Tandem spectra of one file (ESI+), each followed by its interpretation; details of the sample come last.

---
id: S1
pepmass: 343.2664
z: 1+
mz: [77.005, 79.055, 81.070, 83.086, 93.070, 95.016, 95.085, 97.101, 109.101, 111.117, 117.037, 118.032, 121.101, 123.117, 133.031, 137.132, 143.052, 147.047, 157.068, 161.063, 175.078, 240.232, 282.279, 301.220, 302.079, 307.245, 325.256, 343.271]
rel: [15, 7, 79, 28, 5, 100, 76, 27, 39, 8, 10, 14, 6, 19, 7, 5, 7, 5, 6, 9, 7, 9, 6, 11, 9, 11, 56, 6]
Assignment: Best ion formula, uncertain: C20H39O2S+. RT = 602 s.
Peak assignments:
  325.256 C20H37OS+ (H2O lost)
  307.245 C20H35S+ (2 H2O lost)
  301.220 C17H33O2S+ (C3H6 lost)
  175.078 C8H15O2S+
  161.063 C7H13O2S+
  157.068 C8H13OS+
  147.047 C6H11O2S+
  143.052 C7H11OS+
  137.132 C10H17+
  133.031 C5H9O2S+
  123.117 C9H15+
  121.101 C9H13+
  117.037 C5H9OS+
  111.117 C8H15+
  109.101 C8H13+
  97.101 C7H13+
  95.085 C7H11+
  95.016 C2H7O2S+
  93.070 C7H9+
  83.086 C6H11+
  81.070 C6H9+
  79.055 C6H7+
  77.005 C2H5OS+

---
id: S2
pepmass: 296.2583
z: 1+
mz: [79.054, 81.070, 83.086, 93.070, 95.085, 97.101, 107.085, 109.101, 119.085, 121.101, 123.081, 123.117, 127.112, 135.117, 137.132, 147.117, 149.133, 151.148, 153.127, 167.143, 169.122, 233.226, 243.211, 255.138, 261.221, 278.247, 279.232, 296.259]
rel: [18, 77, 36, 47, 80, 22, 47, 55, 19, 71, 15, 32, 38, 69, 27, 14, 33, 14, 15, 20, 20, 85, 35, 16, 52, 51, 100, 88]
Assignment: The ion is C18H34NO2+. RT = 611 s.
Peak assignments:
  296.259 precursor
  279.232 C18H31O2+ (NH3 lost)
  278.247 C18H32NO+ (H2O lost)
  261.221 C18H29O+ (H2O + NH3 lost)
  243.211 C18H27+ (2 H2O + NH3 lost)
  233.226 C17H29+ (CH5NO2 lost)
  169.122 C10H17O2+
  167.143 C11H19O+
  153.127 C10H17O+
  151.148 C11H19+
  149.133 C11H17+
  147.117 C11H15+
  137.132 C10H17+
  135.117 C10H15+
  127.112 C8H15O+
  123.117 C9H15+
  123.081 C8H11O+
  121.101 C9H13+
  119.085 C9H11+
  109.101 C8H13+
  107.085 C8H11+
  97.101 C7H13+
  95.085 C7H11+
  93.070 C7H9+
  83.086 C6H11+
  81.070 C6H9+
  79.054 C6H7+

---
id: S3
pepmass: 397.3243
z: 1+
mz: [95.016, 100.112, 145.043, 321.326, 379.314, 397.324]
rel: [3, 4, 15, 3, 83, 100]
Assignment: Best formula C23H44N2OS as [M+H]+; not identified further. RT = 621 s.
Peak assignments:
  397.324 precursor
  379.314 C23H43N2S+ (H2O lost)
  145.043 C5H9N2OS+
  100.112 C6H14N+

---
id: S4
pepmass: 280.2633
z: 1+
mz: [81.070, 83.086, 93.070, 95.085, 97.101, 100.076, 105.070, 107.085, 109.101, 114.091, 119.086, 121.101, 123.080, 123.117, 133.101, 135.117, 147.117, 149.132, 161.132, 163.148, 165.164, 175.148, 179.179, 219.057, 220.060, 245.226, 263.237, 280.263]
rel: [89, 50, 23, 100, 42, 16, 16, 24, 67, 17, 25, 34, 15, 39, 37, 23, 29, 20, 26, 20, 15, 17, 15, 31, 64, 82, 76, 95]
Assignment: The ion is C18H34NO+. RT = 636 s.
Peak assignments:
  280.263 precursor
  263.237 C18H31O+ (NH3 lost)
  245.226 C18H29+ (H2O + NH3 lost)
  179.179 C13H23+
  165.164 C12H21+
  163.148 C12H19+
  149.132 C11H17+
  147.117 C11H15+
  135.117 C10H15+
  133.101 C10H13+
  123.117 C9H15+
  123.080 C8H11O+
  121.101 C9H13+
  119.086 C9H11+
  114.091 C6H12NO+
  109.101 C8H13+
  107.085 C8H11+
  105.070 C8H9+
  100.076 C5H10NO+
  97.101 C7H13+
  95.085 C7H11+
  93.070 C7H9+
  83.086 C6H11+
  81.070 C6H9+

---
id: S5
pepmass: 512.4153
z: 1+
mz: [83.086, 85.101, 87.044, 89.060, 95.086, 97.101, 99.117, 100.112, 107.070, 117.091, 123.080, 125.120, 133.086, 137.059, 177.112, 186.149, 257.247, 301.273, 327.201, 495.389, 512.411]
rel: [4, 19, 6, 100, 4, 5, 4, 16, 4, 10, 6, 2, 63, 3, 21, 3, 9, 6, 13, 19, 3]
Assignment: The ion is C26H58NO8+. RT = 642 s.
Peak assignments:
  512.411 precursor
  495.389 C26H55O8+ (NH3 lost)
  327.201 C14H31O8+
  257.247 C16H33O2+
  177.112 C8H17O4+
  133.086 C6H13O3+
  123.080 C8H11O+
  117.091 C6H13O2+
  99.117 C7H15+
  97.101 C7H13+
  95.086 C7H11+
  89.060 C4H9O2+
  87.044 C4H7O2+
  85.101 C6H13+
  83.086 C6H11+

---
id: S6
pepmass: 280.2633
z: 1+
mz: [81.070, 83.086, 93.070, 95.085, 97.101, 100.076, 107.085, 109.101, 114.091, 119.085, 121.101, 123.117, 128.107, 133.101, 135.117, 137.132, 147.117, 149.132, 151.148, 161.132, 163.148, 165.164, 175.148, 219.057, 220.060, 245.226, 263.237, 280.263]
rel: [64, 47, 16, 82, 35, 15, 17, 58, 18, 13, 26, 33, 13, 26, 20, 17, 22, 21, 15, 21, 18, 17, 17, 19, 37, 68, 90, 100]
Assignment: The ion is C18H34NO+. RT = 643 s.
Peak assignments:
  280.263 precursor
  263.237 C18H31O+ (NH3 lost)
  245.226 C18H29+ (H2O + NH3 lost)
  165.164 C12H21+
  163.148 C12H19+
  151.148 C11H19+
  149.132 C11H17+
  147.117 C11H15+
  137.132 C10H17+
  135.117 C10H15+
  133.101 C10H13+
  128.107 C7H14NO+
  123.117 C9H15+
  121.101 C9H13+
  119.085 C9H11+
  114.091 C6H12NO+
  109.101 C8H13+
  107.085 C8H11+
  100.076 C5H10NO+
  97.101 C7H13+
  95.085 C7H11+
  93.070 C7H9+
  83.086 C6H11+
  81.070 C6H9+

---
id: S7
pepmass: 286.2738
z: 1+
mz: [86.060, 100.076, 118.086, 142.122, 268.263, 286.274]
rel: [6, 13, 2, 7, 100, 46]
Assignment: C17H36NO2+; most likely C17H35NO2 as [M+H]+. No structure assigned. RT = 655 s.
Peak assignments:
  286.274 precursor
  268.263 C17H34NO+ (H2O lost)
  142.122 C8H16NO+
  100.076 C5H10NO+
  86.060 C4H8NO+

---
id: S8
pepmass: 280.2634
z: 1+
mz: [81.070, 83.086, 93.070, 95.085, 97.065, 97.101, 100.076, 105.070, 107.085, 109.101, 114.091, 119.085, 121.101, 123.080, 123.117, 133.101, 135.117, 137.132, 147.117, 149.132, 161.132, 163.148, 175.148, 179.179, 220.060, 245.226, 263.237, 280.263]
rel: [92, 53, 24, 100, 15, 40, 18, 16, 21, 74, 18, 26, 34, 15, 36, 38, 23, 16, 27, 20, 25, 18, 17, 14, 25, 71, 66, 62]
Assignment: The ion is C18H34NO+. RT = 660 s.
Peak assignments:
  280.263 precursor
  263.237 C18H31O+ (NH3 lost)
  245.226 C18H29+ (H2O + NH3 lost)
  179.179 C13H23+
  163.148 C12H19+
  149.132 C11H17+
  147.117 C11H15+
  137.132 C10H17+
  135.117 C10H15+
  133.101 C10H13+
  123.117 C9H15+
  123.080 C8H11O+
  121.101 C9H13+
  119.085 C9H11+
  114.091 C6H12NO+
  109.101 C8H13+
  107.085 C8H11+
  105.070 C8H9+
  100.076 C5H10NO+
  97.101 C7H13+
  97.065 C6H9O+
  95.085 C7H11+
  93.070 C7H9+
  83.086 C6H11+
  81.070 C6H9+

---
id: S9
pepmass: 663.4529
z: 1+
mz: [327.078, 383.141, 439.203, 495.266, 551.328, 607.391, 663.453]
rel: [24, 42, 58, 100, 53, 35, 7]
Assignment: [M+H]+ of Tris(2,4-di-tert-butylphenyl)phosphate (C42H63O4P); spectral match. CC(C)(C)c1ccc(OP(=O)(Oc2ccc(C(C)(C)C)cc2C(C)(C)C)Oc2ccc(C(C)(C)C)cc2C(C)(C)C)c(C(C)(C)C)c1 Stereochemistry is not determined. RT = 666 s.
Peak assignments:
  663.453 precursor
  607.391 C38H56O4P+ (C4H8 lost)
  551.328 C34H48O4P+
  495.266 C30H40O4P+
  439.203 C26H32O4P+
  383.141 C22H24O4P+

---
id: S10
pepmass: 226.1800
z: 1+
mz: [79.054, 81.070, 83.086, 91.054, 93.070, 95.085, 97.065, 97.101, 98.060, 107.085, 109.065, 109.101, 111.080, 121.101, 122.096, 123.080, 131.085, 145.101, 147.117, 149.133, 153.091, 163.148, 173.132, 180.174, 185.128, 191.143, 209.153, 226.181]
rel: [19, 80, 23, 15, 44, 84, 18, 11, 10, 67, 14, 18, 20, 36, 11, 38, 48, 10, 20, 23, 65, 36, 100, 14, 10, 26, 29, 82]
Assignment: Level 3: related to the [M+H-H2O]+ ion of Brassylic acid, O=C(O)CCCCCCCCCCCC(=O)O, with +HN -O (-0.9840 Da). That gives C13H24NO2+. The formula is firmer than the structure. RT = 667 s.
Peak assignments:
  226.181 precursor
  209.153 C13H21O2+ (NH3 lost)
  191.143 C13H19O+ (H2O + NH3 lost)
  180.174 C12H22N+ (CH2O2 lost)
  173.132 C13H17+ (2 H2O + NH3 lost)
  163.148 C12H19+ (CH5NO2 lost)
  149.133 C11H17+ (C2H7NO2 lost)
  147.117 C11H15+ (C2H9NO2 lost)
  145.101 C11H13+ (C2H11NO2 lost)
  131.085 C10H11+ (C3H13NO2 lost)
  121.101 C9H13+
  111.080 C7H11O+
  109.101 C8H13+
  107.085 C8H11+
  97.101 C7H13+
  97.065 C6H9O+
  95.085 C7H11+
  93.070 C7H9+
  91.054 C7H7+
  83.086 C6H11+
  81.070 C6H9+
  79.054 C6H7+

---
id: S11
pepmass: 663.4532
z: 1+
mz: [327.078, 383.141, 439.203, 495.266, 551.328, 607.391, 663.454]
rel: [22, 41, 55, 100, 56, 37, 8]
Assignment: Putatively Tris(2,4-di-tert-butylphenyl)phosphate (C42H63O4P, [M+H]+): c1(OP(=O)(Oc2ccc(C(C)(C)C)cc2C(C)(C)C)Oc2ccc(C(C)(C)C)cc2C(C)(C)C)ccc(C(C)(C)C)cc1C(C)(C)C. RT = 678 s.
Peak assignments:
  663.454 precursor
  607.391 C38H56O4P+ (C4H8 lost)
  551.328 C34H48O4P+
  495.266 C30H40O4P+
  439.203 C26H32O4P+
  383.141 C22H24O4P+

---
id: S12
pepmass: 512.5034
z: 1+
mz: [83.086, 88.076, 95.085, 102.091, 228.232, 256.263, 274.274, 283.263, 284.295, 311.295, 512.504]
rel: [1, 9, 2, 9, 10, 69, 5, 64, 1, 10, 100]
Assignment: The ion is C32H66NO3+. RT = 680 s.
Peak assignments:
  512.504 precursor
  311.295 C20H39O2+
  283.263 C18H35O2+
  274.274 C16H36NO2+
  256.263 C16H34NO+
  228.232 C14H30NO+
  102.091 C5H12NO+
  88.076 C4H10NO+

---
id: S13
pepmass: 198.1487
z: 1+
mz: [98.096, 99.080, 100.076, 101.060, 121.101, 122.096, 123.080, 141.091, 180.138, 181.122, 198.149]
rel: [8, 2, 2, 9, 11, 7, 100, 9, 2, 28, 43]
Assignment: The ion is C11H20NO2+. RT = 683 s.
Peak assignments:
  198.149 precursor
  181.122 C11H17O2+ (NH3 lost)
  141.091 C8H13O2+ (C3H7N lost)
  123.080 C8H11O+ (C3H9NO lost)
  122.096 C8H12N+ (C3H8O2 lost)
  121.101 C9H13+ (C2H7NO2 lost)
  101.060 C5H9O2+ (C6H11N lost)
  98.096 C6H12N+

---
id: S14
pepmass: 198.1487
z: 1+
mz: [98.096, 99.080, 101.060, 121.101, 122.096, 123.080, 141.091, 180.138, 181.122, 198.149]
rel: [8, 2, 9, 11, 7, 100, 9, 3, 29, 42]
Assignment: The ion is C11H20NO2+. RT = 690 s.
Peak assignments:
  198.149 precursor
  181.122 C11H17O2+ (NH3 lost)
  141.091 C8H13O2+ (C3H7N lost)
  123.080 C8H11O+ (C3H9NO lost)
  122.096 C8H12N+ (C3H8O2 lost)
  121.101 C9H13+ (C2H7NO2 lost)
  101.060 C5H9O2+ (C6H11N lost)
  98.096 C6H12N+

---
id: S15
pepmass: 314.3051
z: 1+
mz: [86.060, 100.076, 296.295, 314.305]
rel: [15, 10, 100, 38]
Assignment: C19H40NO2+; most likely C19H39NO2 as [M+H]+. No structure assigned. RT = 693 s.
Peak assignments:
  314.305 precursor
  296.295 C19H38NO+ (H2O lost)
  100.076 C5H10NO+
  86.060 C4H8NO+

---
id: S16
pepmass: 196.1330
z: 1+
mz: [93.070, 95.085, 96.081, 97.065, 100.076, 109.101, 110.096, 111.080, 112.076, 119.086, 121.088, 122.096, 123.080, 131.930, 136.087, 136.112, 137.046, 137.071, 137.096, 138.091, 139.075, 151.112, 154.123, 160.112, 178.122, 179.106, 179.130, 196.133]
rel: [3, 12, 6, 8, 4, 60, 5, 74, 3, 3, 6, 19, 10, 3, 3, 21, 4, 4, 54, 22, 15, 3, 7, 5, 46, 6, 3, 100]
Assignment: The ion is C11H18NO2+. RT = 695 s.
Peak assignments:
  196.133 precursor
  179.106 C11H15O2+ (NH3 lost)
  178.122 C11H16NO+ (H2O lost)
  160.112 C11H14N+ (2 H2O lost)
  154.123 C9H16NO+ (C2H2O lost)
  139.075 C8H11O2+ (C3H7N lost)
  138.091 C8H12NO+ (C3H6O lost)
  137.096 C9H13O+ (C2H5NO lost)
  136.112 C9H14N+ (C2H4O2 lost)
  123.080 C8H11O+ (C3H7NO lost)
  122.096 C8H12N+ (C3H6O2 lost)
  111.080 C7H11O+ (C4H7NO lost)
  110.096 C7H12N+ (C4H6O2 lost)
  109.101 C8H13+ (C3H5NO2 lost)
  100.076 C5H10NO+ (C6H8O lost)
  97.065 C6H9O+ (C5H9NO lost)
  96.081 C6H10N+
  95.085 C7H11+

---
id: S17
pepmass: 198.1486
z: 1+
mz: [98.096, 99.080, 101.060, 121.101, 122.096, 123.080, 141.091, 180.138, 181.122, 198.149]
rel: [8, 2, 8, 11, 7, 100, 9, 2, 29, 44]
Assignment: The ion is C11H20NO2+. RT = 696 s.
Peak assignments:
  198.149 precursor
  181.122 C11H17O2+ (NH3 lost)
  141.091 C8H13O2+ (C3H7N lost)
  123.080 C8H11O+ (C3H9NO lost)
  122.096 C8H12N+ (C3H8O2 lost)
  121.101 C9H13+ (C2H7NO2 lost)
  101.060 C5H9O2+ (C6H11N lost)
  98.096 C6H12N+

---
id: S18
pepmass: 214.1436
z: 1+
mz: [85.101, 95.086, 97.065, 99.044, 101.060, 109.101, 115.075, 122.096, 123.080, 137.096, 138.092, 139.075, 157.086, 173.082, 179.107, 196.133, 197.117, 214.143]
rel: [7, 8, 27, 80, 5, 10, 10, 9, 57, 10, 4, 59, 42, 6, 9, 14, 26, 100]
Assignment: The ion is C11H20NO3+. RT = 700 s.
Peak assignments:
  214.143 precursor
  197.117 C11H17O3+ (NH3 lost)
  196.133 C11H18NO2+ (H2O lost)
  179.107 C11H15O2+ (H2O + NH3 lost)
  157.086 C8H13O3+ (C3H7N lost)
  139.075 C8H11O2+ (C3H9NO lost)
  138.092 C8H12NO+ (C3H8O2 lost)
  137.096 C9H13O+ (C2H7NO2 lost)
  123.080 C8H11O+ (C3H9NO2 lost)
  122.096 C8H12N+ (C3H8O3 lost)
  115.075 C6H11O2+ (C5H9NO lost)
  109.101 C8H13+
  101.060 C5H9O2+
  99.044 C5H7O2+
  97.065 C6H9O+
  95.086 C7H11+
  85.101 C6H13+

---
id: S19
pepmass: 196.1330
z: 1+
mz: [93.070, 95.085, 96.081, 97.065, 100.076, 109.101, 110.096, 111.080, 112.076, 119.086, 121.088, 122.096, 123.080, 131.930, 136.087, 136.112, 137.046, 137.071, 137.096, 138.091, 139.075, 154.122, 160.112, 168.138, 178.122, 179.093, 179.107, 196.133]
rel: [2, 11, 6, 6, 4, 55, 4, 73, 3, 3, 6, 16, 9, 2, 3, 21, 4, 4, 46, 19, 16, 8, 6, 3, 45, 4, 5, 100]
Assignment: The ion is C11H18NO2+. RT = 702 s.
Peak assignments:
  196.133 precursor
  179.107 C11H15O2+ (NH3 lost)
  178.122 C11H16NO+ (H2O lost)
  160.112 C11H14N+ (2 H2O lost)
  154.122 C9H16NO+ (C2H2O lost)
  139.075 C8H11O2+ (C3H7N lost)
  138.091 C8H12NO+ (C3H6O lost)
  137.096 C9H13O+ (C2H5NO lost)
  136.112 C9H14N+ (C2H4O2 lost)
  123.080 C8H11O+ (C3H7NO lost)
  122.096 C8H12N+ (C3H6O2 lost)
  112.076 C6H10NO+ (C5H8O lost)
  111.080 C7H11O+ (C4H7NO lost)
  110.096 C7H12N+ (C4H6O2 lost)
  109.101 C8H13+ (C3H5NO2 lost)
  100.076 C5H10NO+ (C6H8O lost)
  97.065 C6H9O+ (C5H9NO lost)
  96.081 C6H10N+
  95.085 C7H11+

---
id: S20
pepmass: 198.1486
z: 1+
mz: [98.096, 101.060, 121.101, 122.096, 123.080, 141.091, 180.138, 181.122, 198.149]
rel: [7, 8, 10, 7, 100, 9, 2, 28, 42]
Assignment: The ion is C11H20NO2+. RT = 703 s.
Peak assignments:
  198.149 precursor
  181.122 C11H17O2+ (NH3 lost)
  141.091 C8H13O2+ (C3H7N lost)
  123.080 C8H11O+ (C3H9NO lost)
  122.096 C8H12N+ (C3H8O2 lost)
  121.101 C9H13+ (C2H7NO2 lost)
  101.060 C5H9O2+ (C6H11N lost)
  98.096 C6H12N+

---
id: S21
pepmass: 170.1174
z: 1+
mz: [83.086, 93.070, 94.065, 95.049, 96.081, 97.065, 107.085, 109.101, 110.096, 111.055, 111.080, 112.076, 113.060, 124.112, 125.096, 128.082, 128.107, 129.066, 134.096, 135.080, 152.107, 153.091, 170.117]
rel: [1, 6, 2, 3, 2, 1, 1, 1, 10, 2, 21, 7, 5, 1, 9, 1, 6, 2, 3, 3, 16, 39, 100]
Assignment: C9H16NO2+; most likely C9H15NO2 as [M+H]+. No structure assigned. RT = 705 s.
Peak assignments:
  170.117 precursor
  153.091 C9H13O2+ (NH3 lost)
  152.107 C9H14NO+ (H2O lost)
  135.080 C9H11O+ (H2O + NH3 lost)
  134.096 C9H12N+ (2 H2O lost)
  128.107 C7H14NO+ (C2H2O lost)
  125.096 C8H13O+ (CH3NO lost)
  113.060 C6H9O2+ (C3H7N lost)
  112.076 C6H10NO+ (C3H6O lost)
  111.080 C7H11O+ (C2H5NO lost)
  110.096 C7H12N+ (C2H4O2 lost)
  96.081 C6H10N+ (C3H6O2 lost)
  95.049 C6H7O+ (C3H9NO lost)
  94.065 C6H8N+ (C3H8O2 lost)
  93.070 C7H9+ (C2H7NO2 lost)

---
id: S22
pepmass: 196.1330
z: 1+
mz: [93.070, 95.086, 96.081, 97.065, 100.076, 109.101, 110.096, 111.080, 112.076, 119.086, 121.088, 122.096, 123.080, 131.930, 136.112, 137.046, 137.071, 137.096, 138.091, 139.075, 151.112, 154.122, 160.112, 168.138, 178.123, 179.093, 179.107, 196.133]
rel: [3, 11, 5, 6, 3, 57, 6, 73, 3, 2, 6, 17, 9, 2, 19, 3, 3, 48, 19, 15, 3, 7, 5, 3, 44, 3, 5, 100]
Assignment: The ion is C11H18NO2+. RT = 708 s.
Peak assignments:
  196.133 precursor
  179.107 C11H15O2+ (NH3 lost)
  178.123 C11H16NO+ (H2O lost)
  160.112 C11H14N+ (2 H2O lost)
  154.122 C9H16NO+ (C2H2O lost)
  139.075 C8H11O2+ (C3H7N lost)
  138.091 C8H12NO+ (C3H6O lost)
  137.096 C9H13O+ (C2H5NO lost)
  136.112 C9H14N+ (C2H4O2 lost)
  123.080 C8H11O+ (C3H7NO lost)
  122.096 C8H12N+ (C3H6O2 lost)
  112.076 C6H10NO+ (C5H8O lost)
  111.080 C7H11O+ (C4H7NO lost)
  110.096 C7H12N+ (C4H6O2 lost)
  109.101 C8H13+ (C3H5NO2 lost)
  97.065 C6H9O+ (C5H9NO lost)
  96.081 C6H10N+
  95.086 C7H11+
  93.070 C7H9+

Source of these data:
Source given for the study: environmental samples
Mass spectrometer: Q Exactive
Material: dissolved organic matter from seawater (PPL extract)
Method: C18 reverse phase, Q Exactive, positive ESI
Extract: solid phase extraction (PPL), methanol
Study: Lab ETNP 2017 and 2018
Keywords: DOM, marine metabolomes
